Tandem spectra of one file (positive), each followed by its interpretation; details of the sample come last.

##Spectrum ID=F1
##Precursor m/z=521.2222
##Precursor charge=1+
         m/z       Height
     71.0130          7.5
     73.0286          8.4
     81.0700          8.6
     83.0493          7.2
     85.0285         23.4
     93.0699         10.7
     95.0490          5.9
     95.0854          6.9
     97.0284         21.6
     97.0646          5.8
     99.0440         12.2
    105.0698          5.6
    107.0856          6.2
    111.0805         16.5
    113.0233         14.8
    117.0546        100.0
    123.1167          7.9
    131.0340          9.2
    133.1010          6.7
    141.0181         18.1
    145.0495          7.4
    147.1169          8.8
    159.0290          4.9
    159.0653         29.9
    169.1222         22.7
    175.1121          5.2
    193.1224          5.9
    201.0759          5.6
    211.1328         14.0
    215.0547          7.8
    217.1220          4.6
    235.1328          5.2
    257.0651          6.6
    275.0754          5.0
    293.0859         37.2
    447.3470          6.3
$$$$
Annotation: Best ion formula, uncertain: C23H37O13+. Estimated probability 0.72. RT = 9.8 min.
Peaks: m/z 293.0859 C11H17O9+; m/z 275.0754 C11H15O8+; m/z 257.0651 C11H13O7+; m/z 235.1328 C14H19O3+; m/z 217.1220 C14H17O2+; m/z 215.0547 C9H11O6+; m/z 211.1328 C12H19O3+; m/z 201.0759 C9H13O5+; m/z 193.1224 C12H17O2+; m/z 175.1121 C12H15O+; m/z 169.1222 C10H17O2+; m/z 159.0653 C7H11O4+; m/z 159.0290 C6H7O5+; m/z 147.1169 C11H15+; m/z 145.0495 C6H9O4+; m/z 141.0181 C6H5O4+; m/z 133.1010 C10H13+; m/z 131.0340 C5H7O4+; m/z 123.1167 C9H15+; m/z 117.0546 C5H9O3+; m/z 113.0233 C5H5O3+; m/z 111.0805 C7H11O+; m/z 107.0856 C8H11+; m/z 105.0698 C8H9+; m/z 99.0440 C5H7O2+; m/z 97.0646 C6H9O+; m/z 97.0284 C5H5O2+; m/z 95.0854 C7H11+; m/z 95.0490 C6H7O+; m/z 93.0699 C7H9+; m/z 85.0285 C4H5O2+; m/z 83.0493 C5H7O+; m/z 81.0700 C6H9+; m/z 73.0286 C3H5O2+; m/z 71.0130 C3H3O2+

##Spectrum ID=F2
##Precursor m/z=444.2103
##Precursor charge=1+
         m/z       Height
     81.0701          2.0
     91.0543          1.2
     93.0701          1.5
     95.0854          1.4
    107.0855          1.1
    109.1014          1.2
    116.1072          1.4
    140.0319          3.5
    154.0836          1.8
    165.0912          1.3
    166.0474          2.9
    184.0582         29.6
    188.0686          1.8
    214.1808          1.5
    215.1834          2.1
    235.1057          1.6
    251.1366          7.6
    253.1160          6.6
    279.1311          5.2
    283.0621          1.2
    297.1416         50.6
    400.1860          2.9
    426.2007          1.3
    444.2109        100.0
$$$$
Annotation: Ion C21H31N3NaO6+, likely [M+Na]+ of C21H31N3O6; structure open. Estimated probability 0.99. RT = 9.8 min.
Peaks: m/z 444.2109 C21H31N3NaO6+ (precursor); m/z 297.1416 C12H22N2NaO5+; m/z 279.1311 C12H20N2NaO4+; m/z 253.1160 C10H18N2NaO4+; m/z 251.1366 C11H20N2NaO3+; m/z 184.0582 C6H11NNaO4+; m/z 166.0474 C6H9NNaO3+; m/z 140.0319 C4H7NNaO3+; m/z 81.0701 C6H9+

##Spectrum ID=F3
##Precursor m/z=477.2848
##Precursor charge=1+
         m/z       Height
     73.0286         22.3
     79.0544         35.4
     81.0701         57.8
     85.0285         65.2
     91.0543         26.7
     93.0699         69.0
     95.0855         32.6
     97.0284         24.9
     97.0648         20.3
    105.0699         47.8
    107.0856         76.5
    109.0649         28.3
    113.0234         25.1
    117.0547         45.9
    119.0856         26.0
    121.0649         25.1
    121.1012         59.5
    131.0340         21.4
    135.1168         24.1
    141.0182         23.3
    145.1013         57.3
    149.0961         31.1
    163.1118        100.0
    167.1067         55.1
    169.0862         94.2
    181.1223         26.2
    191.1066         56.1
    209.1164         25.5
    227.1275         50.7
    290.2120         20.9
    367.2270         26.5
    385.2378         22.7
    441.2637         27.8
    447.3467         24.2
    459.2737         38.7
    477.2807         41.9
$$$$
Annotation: Best ion formula, uncertain: C27H41O7+. Estimated probability 0.70. RT = 9.8 min.
Peaks: m/z 477.2807 C27H41O7+ (precursor); m/z 459.2737 C27H39O6+ (H2O lost); m/z 441.2637 C27H37O5+ (2 H2O lost); m/z 385.2378 C24H33O4+ (C3H8O3 lost); m/z 367.2270 C24H31O3+; m/z 227.1275 C12H19O4+; m/z 209.1164 C12H17O3+; m/z 191.1066 C12H15O2+; m/z 181.1223 C11H17O2+; m/z 169.0862 C9H13O3+; m/z 167.1067 C10H15O2+; m/z 163.1118 C11H15O+; m/z 149.0961 C10H13O+; m/z 145.1013 C11H13+; m/z 141.0182 C6H5O4+; m/z 135.1168 C10H15+; m/z 131.0340 C5H7O4+; m/z 121.1012 C9H13+; m/z 121.0649 C8H9O+; m/z 119.0856 C9H11+; m/z 117.0547 C5H9O3+; m/z 113.0234 C5H5O3+; m/z 109.0649 C7H9O+; m/z 107.0856 C8H11+; m/z 105.0699 C8H9+; m/z 97.0648 C6H9O+; m/z 97.0284 C5H5O2+; m/z 95.0855 C7H11+; m/z 93.0699 C7H9+; m/z 91.0543 C7H7+; m/z 85.0285 C4H5O2+; m/z 81.0701 C6H9+; m/z 79.0544 C6H7+; m/z 73.0286 C3H5O2+

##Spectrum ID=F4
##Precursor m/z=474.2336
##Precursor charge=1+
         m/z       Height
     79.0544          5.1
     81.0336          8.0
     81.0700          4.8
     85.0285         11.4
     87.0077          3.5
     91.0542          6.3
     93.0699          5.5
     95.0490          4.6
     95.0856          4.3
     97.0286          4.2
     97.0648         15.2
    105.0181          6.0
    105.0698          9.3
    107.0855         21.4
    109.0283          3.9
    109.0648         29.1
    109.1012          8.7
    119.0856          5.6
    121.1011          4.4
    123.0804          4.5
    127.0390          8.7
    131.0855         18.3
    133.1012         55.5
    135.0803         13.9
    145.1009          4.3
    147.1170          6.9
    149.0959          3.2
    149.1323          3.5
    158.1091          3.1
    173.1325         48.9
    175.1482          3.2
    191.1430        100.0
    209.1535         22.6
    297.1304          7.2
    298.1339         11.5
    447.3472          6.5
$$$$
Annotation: Ion C22H36NO10+, likely [M+NH4]+ of C22H32O10; structure open. Estimated probability 0.96. RT = 9.9 min.
Peaks: m/z 209.1535 C13H21O2+; m/z 191.1430 C13H19O+; m/z 173.1325 C13H17+; m/z 147.1170 C11H15+; m/z 145.1009 C11H13+; m/z 135.0803 C9H11O+; m/z 133.1012 C10H13+; m/z 131.0855 C10H11+; m/z 127.0390 C6H7O3+; m/z 123.0804 C8H11O+; m/z 121.1011 C9H13+; m/z 119.0856 C9H11+; m/z 109.1012 C8H13+; m/z 109.0648 C7H9O+; m/z 107.0855 C8H11+; m/z 105.0698 C8H9+; m/z 105.0181 C3H5O4+; m/z 97.0648 C6H9O+; m/z 97.0286 C5H5O2+; m/z 95.0856 C7H11+; m/z 95.0490 C6H7O+; m/z 93.0699 C7H9+; m/z 91.0542 C7H7+; m/z 85.0285 C4H5O2+; m/z 81.0700 C6H9+; m/z 81.0336 C5H5O+; m/z 79.0544 C6H7+

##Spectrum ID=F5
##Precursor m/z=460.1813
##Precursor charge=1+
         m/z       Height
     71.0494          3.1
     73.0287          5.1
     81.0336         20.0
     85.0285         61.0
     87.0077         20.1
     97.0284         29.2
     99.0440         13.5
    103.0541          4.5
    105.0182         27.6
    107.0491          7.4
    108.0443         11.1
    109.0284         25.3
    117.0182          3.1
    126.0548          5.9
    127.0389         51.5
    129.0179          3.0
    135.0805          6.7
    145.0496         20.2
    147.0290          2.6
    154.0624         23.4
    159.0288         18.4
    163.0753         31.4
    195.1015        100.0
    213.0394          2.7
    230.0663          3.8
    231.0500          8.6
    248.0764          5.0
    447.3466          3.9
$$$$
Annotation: Ion C20H30NO11+, likely [M+NH4]+ of C20H26O11; structure open. Estimated probability 1.00. RT = 10.0 min.
Candidates for C20H26O11 [M+NH4]+, with the chance of each: C=CCc1cc(OC)c(OC2OC(COC(=O)CC(=O)O)C(O)C(O)C2O)c(OC)c1 (in silico), p=0.11; none of these, p=0.89
Peaks: m/z 248.0764 C9H14NO7+; m/z 231.0500 C9H11O7+; m/z 195.1015 C11H15O3+; m/z 163.0753 C10H11O2+; m/z 159.0288 C6H7O5+; m/z 154.0624 C8H10O3+•; m/z 145.0496 C6H9O4+; m/z 135.0805 C9H11O+; m/z 127.0389 C6H7O3+; m/z 109.0284 C6H5O2+; m/z 107.0491 C7H7O+; m/z 105.0182 C3H5O4+; m/z 103.0541 C8H7+; m/z 99.0440 C5H7O2+; m/z 97.0284 C5H5O2+; m/z 87.0077 C3H3O3+; m/z 85.0285 C4H5O2+; m/z 81.0336 C5H5O+; m/z 73.0287 C3H5O2+

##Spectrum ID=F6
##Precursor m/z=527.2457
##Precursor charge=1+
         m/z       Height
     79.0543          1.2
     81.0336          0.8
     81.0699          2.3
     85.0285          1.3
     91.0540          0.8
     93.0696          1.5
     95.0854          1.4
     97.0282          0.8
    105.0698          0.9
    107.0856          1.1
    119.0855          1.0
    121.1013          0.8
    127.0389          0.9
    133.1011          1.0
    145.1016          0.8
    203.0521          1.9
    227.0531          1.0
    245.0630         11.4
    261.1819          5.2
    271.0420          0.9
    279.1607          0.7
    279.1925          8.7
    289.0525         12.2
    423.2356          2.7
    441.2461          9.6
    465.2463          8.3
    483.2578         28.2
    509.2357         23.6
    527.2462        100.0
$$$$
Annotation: Ion C24H40NaO11+, likely [M+Na]+ of C24H40O11; structure open. Estimated probability 0.72. RT = 10.0 min.
Peaks: m/z 527.2462 C24H40NaO11+ (precursor); m/z 509.2357 C24H38NaO10+ (H2O lost); m/z 483.2578 C23H40NaO9+ (CO2 lost); m/z 465.2463 C23H38NaO8+ (CH2O3 lost); m/z 441.2461 C21H38NaO8+ (C3H2O3 lost); m/z 423.2356 C21H36NaO7+; m/z 289.0525 C9H14NaO9+; m/z 279.1925 C15H28NaO3+; m/z 261.1819 C15H26NaO2+; m/z 245.0630 C8H14NaO7+; m/z 203.0521 C6H12NaO6+; m/z 95.0854 C7H11+; m/z 93.0696 C7H9+; m/z 85.0285 C4H5O2+; m/z 81.0699 C6H9+; m/z 79.0543 C6H7+

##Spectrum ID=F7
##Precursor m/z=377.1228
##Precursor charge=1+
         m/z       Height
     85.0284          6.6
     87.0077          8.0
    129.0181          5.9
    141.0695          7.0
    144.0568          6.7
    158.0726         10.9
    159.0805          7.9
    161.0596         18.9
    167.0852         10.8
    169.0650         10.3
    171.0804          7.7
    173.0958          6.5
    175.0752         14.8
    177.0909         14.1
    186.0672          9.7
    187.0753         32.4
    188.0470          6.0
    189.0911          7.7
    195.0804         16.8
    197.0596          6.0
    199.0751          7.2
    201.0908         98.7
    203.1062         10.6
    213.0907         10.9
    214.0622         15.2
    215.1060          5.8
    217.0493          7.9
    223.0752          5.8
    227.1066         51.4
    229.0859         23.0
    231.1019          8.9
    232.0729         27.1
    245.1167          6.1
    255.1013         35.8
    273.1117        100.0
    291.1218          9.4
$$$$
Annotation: Ion C19H21O8+, likely [M+H]+ of C19H20O8; structure open. Estimated probability 0.77. RT = 10.0 min.
Peaks: m/z 291.1218 C16H19O5+ (C3H2O3 lost); m/z 273.1117 C16H17O4+; m/z 255.1013 C16H15O3+; m/z 245.1167 C15H17O3+; m/z 232.0729 C13H12O4+•; m/z 231.1019 C14H15O3+; m/z 229.0859 C14H13O3+; m/z 227.1066 C15H15O2+; m/z 223.0752 C15H11O2+; m/z 217.0493 C12H9O4+; m/z 215.1060 C14H15O2+; m/z 214.0622 C13H10O3+•; m/z 213.0907 C14H13O2+; m/z 203.1062 C13H15O2+; m/z 201.0908 C13H13O2+; m/z 199.0751 C13H11O2+; m/z 197.0596 C13H9O2+; m/z 195.0804 C14H11O+; m/z 189.0911 C12H13O2+; m/z 187.0753 C12H11O2+; m/z 177.0909 C11H13O2+; m/z 175.0752 C11H11O2+; m/z 173.0958 C12H13O+; m/z 171.0804 C12H11O+; m/z 169.0650 C12H9O+; m/z 167.0852 C13H11+; m/z 161.0596 C10H9O2+; m/z 159.0805 C11H11O+; m/z 158.0726 C11H10O+•; m/z 141.0695 C11H9+; m/z 129.0181 C5H5O4+; m/z 87.0077 C3H3O3+; m/z 85.0284 C4H5O2+

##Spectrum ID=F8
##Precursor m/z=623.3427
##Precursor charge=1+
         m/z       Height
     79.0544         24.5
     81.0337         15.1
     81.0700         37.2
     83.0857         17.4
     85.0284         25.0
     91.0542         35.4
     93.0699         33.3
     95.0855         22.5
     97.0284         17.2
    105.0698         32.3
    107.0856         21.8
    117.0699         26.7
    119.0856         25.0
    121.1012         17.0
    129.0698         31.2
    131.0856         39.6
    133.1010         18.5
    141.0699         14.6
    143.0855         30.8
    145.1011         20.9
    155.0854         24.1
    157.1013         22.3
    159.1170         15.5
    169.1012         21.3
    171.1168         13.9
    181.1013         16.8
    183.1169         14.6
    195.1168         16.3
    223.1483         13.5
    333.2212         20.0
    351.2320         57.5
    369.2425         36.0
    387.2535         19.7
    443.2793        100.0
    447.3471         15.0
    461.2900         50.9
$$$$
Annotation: Ion formula C33H51O11+; adduct and structure open. Estimated probability 0.97. RT = 10.1 min.
Peaks: m/z 461.2900 C27H41O6+; m/z 447.3471 C28H47O4+; m/z 443.2793 C27H39O5+; m/z 387.2535 C24H35O4+; m/z 369.2425 C24H33O3+; m/z 351.2320 C24H31O2+; m/z 333.2212 C24H29O+; m/z 223.1483 C17H19+; m/z 195.1168 C15H15+; m/z 183.1169 C14H15+; m/z 181.1013 C14H13+; m/z 171.1168 C13H15+; m/z 169.1012 C13H13+; m/z 159.1170 C12H15+; m/z 157.1013 C12H13+; m/z 155.0854 C12H11+; m/z 145.1011 C11H13+; m/z 143.0855 C11H11+; m/z 141.0699 C11H9+; m/z 133.1010 C10H13+; m/z 131.0856 C10H11+; m/z 129.0698 C10H9+; m/z 121.1012 C9H13+; m/z 119.0856 C9H11+; m/z 117.0699 C9H9+; m/z 107.0856 C8H11+; m/z 105.0698 C8H9+; m/z 97.0284 C5H5O2+; m/z 95.0855 C7H11+; m/z 93.0699 C7H9+; m/z 91.0542 C7H7+; m/z 85.0284 C4H5O2+; m/z 83.0857 C6H11+; m/z 81.0700 C6H9+; m/z 81.0337 C5H5O+; m/z 79.0544 C6H7+

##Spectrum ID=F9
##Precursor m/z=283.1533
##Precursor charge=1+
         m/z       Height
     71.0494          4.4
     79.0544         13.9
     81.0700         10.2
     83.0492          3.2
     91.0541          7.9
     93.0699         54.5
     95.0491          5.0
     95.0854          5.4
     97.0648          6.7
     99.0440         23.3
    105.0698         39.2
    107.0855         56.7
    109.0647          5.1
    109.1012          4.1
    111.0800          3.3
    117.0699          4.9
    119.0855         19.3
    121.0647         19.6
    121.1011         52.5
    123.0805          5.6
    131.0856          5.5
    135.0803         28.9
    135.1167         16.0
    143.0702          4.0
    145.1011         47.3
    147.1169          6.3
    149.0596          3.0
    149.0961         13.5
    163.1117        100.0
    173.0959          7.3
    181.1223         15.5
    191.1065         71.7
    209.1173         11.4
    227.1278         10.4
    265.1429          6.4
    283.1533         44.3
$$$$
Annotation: Ion C15H23O5+, likely [M+H]+ of C15H22O5; structure open. Estimated probability 0.75. RT = 10.3 min.
Peaks: m/z 283.1533 C15H23O5+ (precursor); m/z 265.1429 C15H21O4+ (H2O lost); m/z 227.1278 C12H19O4+ (C3H4O lost); m/z 209.1173 C12H17O3+ (C3H6O2 lost); m/z 191.1065 C12H15O2+ (C3H8O3 lost); m/z 181.1223 C11H17O2+; m/z 173.0959 C12H13O+; m/z 163.1117 C11H15O+; m/z 149.0961 C10H13O+; m/z 147.1169 C11H15+; m/z 145.1011 C11H13+; m/z 135.1167 C10H15+; m/z 135.0803 C9H11O+; m/z 131.0856 C10H11+; m/z 123.0805 C8H11O+; m/z 121.1011 C9H13+; m/z 121.0647 C8H9O+; m/z 119.0855 C9H11+; m/z 117.0699 C9H9+; m/z 109.1012 C8H13+; m/z 109.0647 C7H9O+; m/z 107.0855 C8H11+; m/z 105.0698 C8H9+; m/z 99.0440 C5H7O2+; m/z 97.0648 C6H9O+; m/z 95.0854 C7H11+; m/z 95.0491 C6H7O+; m/z 93.0699 C7H9+; m/z 91.0541 C7H7+; m/z 81.0700 C6H9+; m/z 79.0544 C6H7+; m/z 71.0494 C4H7O+

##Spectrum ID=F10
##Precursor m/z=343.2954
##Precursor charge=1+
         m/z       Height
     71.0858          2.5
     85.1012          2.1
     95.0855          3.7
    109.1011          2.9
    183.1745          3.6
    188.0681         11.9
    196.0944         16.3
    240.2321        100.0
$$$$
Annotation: [M+H]+, C19H38N2O3, CCCCCCCCCCCC(=O)NCCC[N+](C)(C)CC(=O)[O-], Lauramidopropyl betaine [level 2] Branching and double-bond position are not determined by this spectrum. Belongs to Organic acids and derivatives > Carboxylic acids and derivatives. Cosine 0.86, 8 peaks. RT = 10.3 min.
Peaks: m/z 240.2321 C15H30NO+; m/z 183.1745 C12H23O+; m/z 109.1011 C8H13+; m/z 95.0855 C7H11+; m/z 85.1012 C6H13+; m/z 71.0858 C5H11+

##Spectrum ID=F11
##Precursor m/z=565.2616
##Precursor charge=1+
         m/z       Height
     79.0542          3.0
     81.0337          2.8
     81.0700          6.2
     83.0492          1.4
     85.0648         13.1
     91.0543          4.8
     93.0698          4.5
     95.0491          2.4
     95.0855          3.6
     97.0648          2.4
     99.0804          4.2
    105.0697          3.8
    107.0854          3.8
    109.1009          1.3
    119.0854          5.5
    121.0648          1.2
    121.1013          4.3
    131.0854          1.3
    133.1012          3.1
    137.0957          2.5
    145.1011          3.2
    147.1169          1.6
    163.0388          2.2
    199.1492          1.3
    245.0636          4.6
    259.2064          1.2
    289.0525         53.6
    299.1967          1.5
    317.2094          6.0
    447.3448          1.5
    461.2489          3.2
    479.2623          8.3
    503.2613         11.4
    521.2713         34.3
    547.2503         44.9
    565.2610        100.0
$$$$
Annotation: Ion C27H42NaO11+, likely [M+Na]+ of C27H42O11; structure open. Estimated probability 0.95. RT = 10.4 min.
Peaks: m/z 565.2610 C27H42NaO11+ (precursor); m/z 547.2503 C27H40NaO10+ (H2O lost); m/z 521.2713 C26H42NaO9+ (CO2 lost); m/z 503.2613 C26H40NaO8+ (CH2O3 lost); m/z 479.2623 C24H40NaO8+ (C3H2O3 lost); m/z 317.2094 C18H30NaO3+; m/z 289.0525 C9H14NaO9+; m/z 245.0636 C8H14NaO7+; m/z 163.0388 C9H7O3+; m/z 145.1011 C11H13+; m/z 137.0957 C9H13O+; m/z 133.1012 C10H13+; m/z 121.1013 C9H13+; m/z 119.0854 C9H11+; m/z 107.0854 C8H11+; m/z 105.0697 C8H9+; m/z 99.0804 C6H11O+; m/z 97.0648 C6H9O+; m/z 95.0855 C7H11+; m/z 95.0491 C6H7O+; m/z 93.0698 C7H9+; m/z 91.0543 C7H7+; m/z 85.0648 C5H9O+; m/z 81.0700 C6H9+; m/z 81.0337 C5H5O+; m/z 79.0542 C6H7+

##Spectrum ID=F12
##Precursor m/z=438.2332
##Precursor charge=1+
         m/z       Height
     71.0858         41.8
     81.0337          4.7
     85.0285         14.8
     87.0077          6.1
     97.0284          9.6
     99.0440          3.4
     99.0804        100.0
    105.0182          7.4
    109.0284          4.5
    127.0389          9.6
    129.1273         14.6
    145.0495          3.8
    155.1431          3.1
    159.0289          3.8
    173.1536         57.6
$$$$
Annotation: Ion C19H36NO10+, likely [M+NH4]+ of C19H32O10; structure open. Estimated probability 0.98. RT = 10.4 min.
Peaks: m/z 173.1536 C10H21O2+; m/z 129.1273 C8H17O+; m/z 127.0389 C6H7O3+; m/z 109.0284 C6H5O2+; m/z 105.0182 C3H5O4+; m/z 99.0804 C6H11O+; m/z 97.0284 C5H5O2+; m/z 87.0077 C3H3O3+; m/z 85.0285 C4H5O2+; m/z 81.0337 C5H5O+; m/z 71.0858 C5H11+

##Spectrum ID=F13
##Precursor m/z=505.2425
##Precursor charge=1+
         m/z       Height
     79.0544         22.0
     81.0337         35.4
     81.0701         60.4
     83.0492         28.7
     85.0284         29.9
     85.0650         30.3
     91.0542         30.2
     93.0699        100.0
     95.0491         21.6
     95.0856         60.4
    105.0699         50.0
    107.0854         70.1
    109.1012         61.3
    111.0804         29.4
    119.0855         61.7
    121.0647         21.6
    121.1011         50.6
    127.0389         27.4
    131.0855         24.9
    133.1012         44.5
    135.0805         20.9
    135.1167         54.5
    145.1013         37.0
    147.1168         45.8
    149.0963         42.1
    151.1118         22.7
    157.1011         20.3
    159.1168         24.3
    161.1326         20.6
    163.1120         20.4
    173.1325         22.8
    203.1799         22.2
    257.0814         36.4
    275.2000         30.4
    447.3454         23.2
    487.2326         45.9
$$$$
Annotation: Ion formula C27H37O9+; adduct and structure open. Estimated probability 0.93. RT = 10.5 min.
Peaks: m/z 487.2326 C27H35O8+ (H2O lost); m/z 275.2000 C18H27O2+; m/z 257.0814 C15H13O4+; m/z 203.1799 C15H23+; m/z 173.1325 C13H17+; m/z 163.1120 C11H15O+; m/z 161.1326 C12H17+; m/z 159.1168 C12H15+; m/z 157.1011 C12H13+; m/z 151.1118 C10H15O+; m/z 149.0963 C10H13O+; m/z 147.1168 C11H15+; m/z 145.1013 C11H13+; m/z 135.1167 C10H15+; m/z 135.0805 C9H11O+; m/z 133.1012 C10H13+; m/z 131.0855 C10H11+; m/z 127.0389 C6H7O3+; m/z 121.1011 C9H13+; m/z 121.0647 C8H9O+; m/z 119.0855 C9H11+; m/z 111.0804 C7H11O+; m/z 109.1012 C8H13+; m/z 107.0854 C8H11+; m/z 105.0699 C8H9+; m/z 95.0856 C7H11+; m/z 95.0491 C6H7O+; m/z 93.0699 C7H9+; m/z 91.0542 C7H7+; m/z 85.0650 C5H9O+; m/z 85.0284 C4H5O2+; m/z 83.0492 C5H7O+; m/z 81.0701 C6H9+; m/z 81.0337 C5H5O+; m/z 79.0544 C6H7+

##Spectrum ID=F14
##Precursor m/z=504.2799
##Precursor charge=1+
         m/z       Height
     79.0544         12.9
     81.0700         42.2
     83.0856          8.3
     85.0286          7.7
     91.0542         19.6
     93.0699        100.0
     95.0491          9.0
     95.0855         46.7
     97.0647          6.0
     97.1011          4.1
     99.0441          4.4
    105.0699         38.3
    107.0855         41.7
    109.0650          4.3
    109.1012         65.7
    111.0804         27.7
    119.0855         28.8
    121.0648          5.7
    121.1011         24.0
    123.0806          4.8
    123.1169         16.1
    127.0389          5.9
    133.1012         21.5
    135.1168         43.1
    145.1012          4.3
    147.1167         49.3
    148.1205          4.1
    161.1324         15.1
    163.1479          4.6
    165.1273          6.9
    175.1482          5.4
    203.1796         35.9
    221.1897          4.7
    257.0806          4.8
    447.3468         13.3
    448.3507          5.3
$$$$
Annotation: Ion C24H42NO10+, likely [M+NH4]+ of C24H38O10; structure open. Class: Prenol lipids. Estimated probability 0.95. RT = 10.5 min.
Peaks: m/z 257.0806 C15H13O4+; m/z 221.1897 C15H25O+; m/z 203.1796 C15H23+; m/z 175.1482 C13H19+; m/z 165.1273 C11H17O+; m/z 163.1479 C12H19+; m/z 161.1324 C12H17+; m/z 147.1167 C11H15+; m/z 145.1012 C11H13+; m/z 135.1168 C10H15+; m/z 133.1012 C10H13+; m/z 127.0389 C6H7O3+; m/z 123.1169 C9H15+; m/z 123.0806 C8H11O+; m/z 121.1011 C9H13+; m/z 121.0648 C8H9O+; m/z 119.0855 C9H11+; m/z 111.0804 C7H11O+; m/z 109.1012 C8H13+; m/z 109.0650 C7H9O+; m/z 107.0855 C8H11+; m/z 105.0699 C8H9+; m/z 99.0441 C5H7O2+; m/z 97.1011 C7H13+; m/z 97.0647 C6H9O+; m/z 95.0855 C7H11+; m/z 95.0491 C6H7O+; m/z 93.0699 C7H9+; m/z 91.0542 C7H7+; m/z 85.0286 C4H5O2+; m/z 83.0856 C6H11+; m/z 81.0700 C6H9+; m/z 79.0544 C6H7+

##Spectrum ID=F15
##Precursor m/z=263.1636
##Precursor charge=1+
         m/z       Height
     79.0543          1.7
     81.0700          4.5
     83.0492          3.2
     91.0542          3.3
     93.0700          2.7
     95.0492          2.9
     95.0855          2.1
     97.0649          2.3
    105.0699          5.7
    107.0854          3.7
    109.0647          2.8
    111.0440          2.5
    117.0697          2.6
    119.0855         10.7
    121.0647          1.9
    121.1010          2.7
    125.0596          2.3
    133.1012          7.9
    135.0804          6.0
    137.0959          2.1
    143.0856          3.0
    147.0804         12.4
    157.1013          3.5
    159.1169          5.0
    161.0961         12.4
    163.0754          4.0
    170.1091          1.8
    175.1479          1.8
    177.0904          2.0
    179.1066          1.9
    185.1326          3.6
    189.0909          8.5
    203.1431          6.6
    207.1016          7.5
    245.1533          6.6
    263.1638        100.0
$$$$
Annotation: Ion formula C16H23O3+; adduct and structure open. Estimated probability 1.00. RT = 10.6 min.
Peaks: m/z 263.1638 C16H23O3+ (precursor); m/z 245.1533 C16H21O2+ (H2O lost); m/z 207.1016 C12H15O3+ (C4H8 lost); m/z 203.1431 C14H19O+ (C2H4O2 lost); m/z 189.0909 C12H13O2+ (C4H10O lost); m/z 185.1326 C14H17+ (C2H6O3 lost); m/z 179.1066 C11H15O2+ (C5H8O lost); m/z 177.0904 C11H13O2+ (C5H10O lost); m/z 175.1479 C13H19+ (C3H4O3 lost); m/z 170.1091 C13H14+•; m/z 163.0754 C10H11O2+; m/z 161.0961 C11H13O+; m/z 159.1169 C12H15+; m/z 157.1013 C12H13+; m/z 147.0804 C10H11O+; m/z 143.0856 C11H11+; m/z 137.0959 C9H13O+; m/z 135.0804 C9H11O+; m/z 133.1012 C10H13+; m/z 125.0596 C7H9O2+; m/z 121.1010 C9H13+; m/z 121.0647 C8H9O+; m/z 119.0855 C9H11+; m/z 117.0697 C9H9+; m/z 111.0440 C6H7O2+; m/z 109.0647 C7H9O+; m/z 107.0854 C8H11+; m/z 105.0699 C8H9+; m/z 97.0649 C6H9O+; m/z 95.0855 C7H11+; m/z 95.0492 C6H7O+; m/z 93.0700 C7H9+; m/z 91.0542 C7H7+; m/z 83.0492 C5H7O+; m/z 81.0700 C6H9+; m/z 79.0543 C6H7+

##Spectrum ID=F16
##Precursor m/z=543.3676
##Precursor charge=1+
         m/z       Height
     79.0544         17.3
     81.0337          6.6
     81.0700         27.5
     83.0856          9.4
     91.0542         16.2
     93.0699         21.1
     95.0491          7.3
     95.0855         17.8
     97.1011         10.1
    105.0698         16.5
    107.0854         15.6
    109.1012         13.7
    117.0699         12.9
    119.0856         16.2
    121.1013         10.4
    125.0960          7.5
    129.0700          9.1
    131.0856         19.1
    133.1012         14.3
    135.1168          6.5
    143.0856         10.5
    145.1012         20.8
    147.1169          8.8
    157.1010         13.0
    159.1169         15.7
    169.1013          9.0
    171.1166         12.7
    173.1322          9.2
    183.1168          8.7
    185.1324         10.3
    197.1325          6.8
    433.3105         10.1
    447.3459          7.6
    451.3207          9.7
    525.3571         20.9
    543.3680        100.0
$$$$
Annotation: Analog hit: 3-O-Acetyl-16alpha-hydroxytrametenolic acid | CC(=O)OC1CCC2(C)C3=C(CCC2C1(C)C)C1(C)CC(O)C(C(CCC=C(C)C)C(=O)O)C1(C)CC3 | [M+H]+ | delta +27.9949 | +CO. (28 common, 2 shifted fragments) So [M+H]+ of C33H50O6. The link is tentative. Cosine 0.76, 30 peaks. RT = 10.7 min.
Peaks: m/z 543.3680 C33H51O6+ (precursor); m/z 197.1325 C15H17+; m/z 185.1324 C14H17+; m/z 183.1168 C14H15+; m/z 173.1322 C13H17+; m/z 171.1166 C13H15+; m/z 169.1013 C13H13+; m/z 159.1169 C12H15+; m/z 157.1010 C12H13+; m/z 147.1169 C11H15+; m/z 145.1012 C11H13+; m/z 143.0856 C11H11+; m/z 135.1168 C10H15+; m/z 133.1012 C10H13+; m/z 131.0856 C10H11+; m/z 129.0700 C10H9+; m/z 121.1013 C9H13+; m/z 119.0856 C9H11+; m/z 117.0699 C9H9+; m/z 109.1012 C8H13+; m/z 107.0854 C8H11+; m/z 105.0698 C8H9+; m/z 95.0855 C7H11+; m/z 95.0491 C6H7O+; m/z 93.0699 C7H9+; m/z 91.0542 C7H7+; m/z 81.0700 C6H9+; m/z 79.0544 C6H7+

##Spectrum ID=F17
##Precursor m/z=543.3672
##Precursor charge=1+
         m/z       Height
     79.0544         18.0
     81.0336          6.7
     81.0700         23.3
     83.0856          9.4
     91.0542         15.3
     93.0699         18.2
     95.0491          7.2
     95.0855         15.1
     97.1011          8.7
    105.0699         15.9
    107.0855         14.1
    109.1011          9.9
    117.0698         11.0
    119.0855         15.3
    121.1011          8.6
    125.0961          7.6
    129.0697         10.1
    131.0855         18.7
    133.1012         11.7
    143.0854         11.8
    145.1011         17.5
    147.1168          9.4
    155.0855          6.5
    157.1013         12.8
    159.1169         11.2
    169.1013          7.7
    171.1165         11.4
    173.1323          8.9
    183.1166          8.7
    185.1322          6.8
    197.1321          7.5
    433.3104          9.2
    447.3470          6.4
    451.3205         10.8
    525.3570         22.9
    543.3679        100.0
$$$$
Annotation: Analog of 3-O-Acetyl-16alpha-hydroxytrametenolic acid (CC(=O)OC1CCC2(C)C3=C(CCC2C1(C)C)C1(C)CC(O)C(C(CCC=C(C)C)C(=O)O)C1(C)CC3); mass difference +27.9949, +CO. (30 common, 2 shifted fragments) That gives C33H50O6 ([M+H]+). Treat the relationship as a lead only. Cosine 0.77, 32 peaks. RT = 11.3 min.
Peaks: m/z 543.3679 C33H51O6+ (precursor); m/z 197.1321 C15H17+; m/z 185.1322 C14H17+; m/z 183.1166 C14H15+; m/z 173.1323 C13H17+; m/z 171.1165 C13H15+; m/z 169.1013 C13H13+; m/z 159.1169 C12H15+; m/z 157.1013 C12H13+; m/z 155.0855 C12H11+; m/z 147.1168 C11H15+; m/z 145.1011 C11H13+; m/z 143.0854 C11H11+; m/z 133.1012 C10H13+; m/z 131.0855 C10H11+; m/z 129.0697 C10H9+; m/z 121.1011 C9H13+; m/z 119.0855 C9H11+; m/z 117.0698 C9H9+; m/z 109.1011 C8H13+; m/z 107.0855 C8H11+; m/z 105.0699 C8H9+; m/z 95.0855 C7H11+; m/z 95.0491 C6H7O+; m/z 93.0699 C7H9+; m/z 91.0542 C7H7+; m/z 81.0700 C6H9+; m/z 79.0544 C6H7+

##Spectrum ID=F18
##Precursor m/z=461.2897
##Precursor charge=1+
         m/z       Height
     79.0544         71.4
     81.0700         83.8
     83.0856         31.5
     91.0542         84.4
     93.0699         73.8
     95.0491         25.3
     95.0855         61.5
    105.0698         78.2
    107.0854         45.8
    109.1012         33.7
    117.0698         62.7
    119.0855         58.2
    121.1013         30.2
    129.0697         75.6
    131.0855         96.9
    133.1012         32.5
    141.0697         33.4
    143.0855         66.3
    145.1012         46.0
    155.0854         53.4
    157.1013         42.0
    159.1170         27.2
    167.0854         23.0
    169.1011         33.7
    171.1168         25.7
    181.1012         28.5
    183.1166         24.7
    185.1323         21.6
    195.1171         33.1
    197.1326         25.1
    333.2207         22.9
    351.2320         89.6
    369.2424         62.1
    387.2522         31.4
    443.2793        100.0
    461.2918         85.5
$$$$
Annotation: Ion formula C27H41O6+; adduct and structure open. Estimated probability 0.99. RT = 11.3 min.
Peaks: m/z 461.2918 C27H41O6+ (precursor); m/z 443.2793 C27H39O5+ (H2O lost); m/z 387.2522 C24H35O4+ (C3H6O2 lost); m/z 369.2424 C24H33O3+ (C3H8O3 lost); m/z 351.2320 C24H31O2+; m/z 333.2207 C24H29O+; m/z 197.1326 C15H17+; m/z 195.1171 C15H15+; m/z 185.1323 C14H17+; m/z 183.1166 C14H15+; m/z 181.1012 C14H13+; m/z 171.1168 C13H15+; m/z 169.1011 C13H13+; m/z 167.0854 C13H11+; m/z 159.1170 C12H15+; m/z 157.1013 C12H13+; m/z 155.0854 C12H11+; m/z 145.1012 C11H13+; m/z 143.0855 C11H11+; m/z 141.0697 C11H9+; m/z 133.1012 C10H13+; m/z 131.0855 C10H11+; m/z 129.0697 C10H9+; m/z 121.1013 C9H13+; m/z 119.0855 C9H11+; m/z 117.0698 C9H9+; m/z 109.1012 C8H13+; m/z 107.0854 C8H11+; m/z 105.0698 C8H9+; m/z 95.0855 C7H11+; m/z 95.0491 C6H7O+; m/z 93.0699 C7H9+; m/z 91.0542 C7H7+; m/z 83.0856 C6H11+; m/z 81.0700 C6H9+; m/z 79.0544 C6H7+

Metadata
Species: Solanum lycopersicum
Instrument: Q Exactive
Preparation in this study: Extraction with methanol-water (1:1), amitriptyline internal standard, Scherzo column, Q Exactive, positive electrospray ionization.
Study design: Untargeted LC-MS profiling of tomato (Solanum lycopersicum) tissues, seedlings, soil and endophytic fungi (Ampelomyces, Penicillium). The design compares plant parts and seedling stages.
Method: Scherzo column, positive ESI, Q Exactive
Material: Seedling
Extract: methanol-water (1:1)
Time: 3 days post planting
Title: Tomato Endophyte Positive Mode
Tags: Tomato, Endophyte
Repository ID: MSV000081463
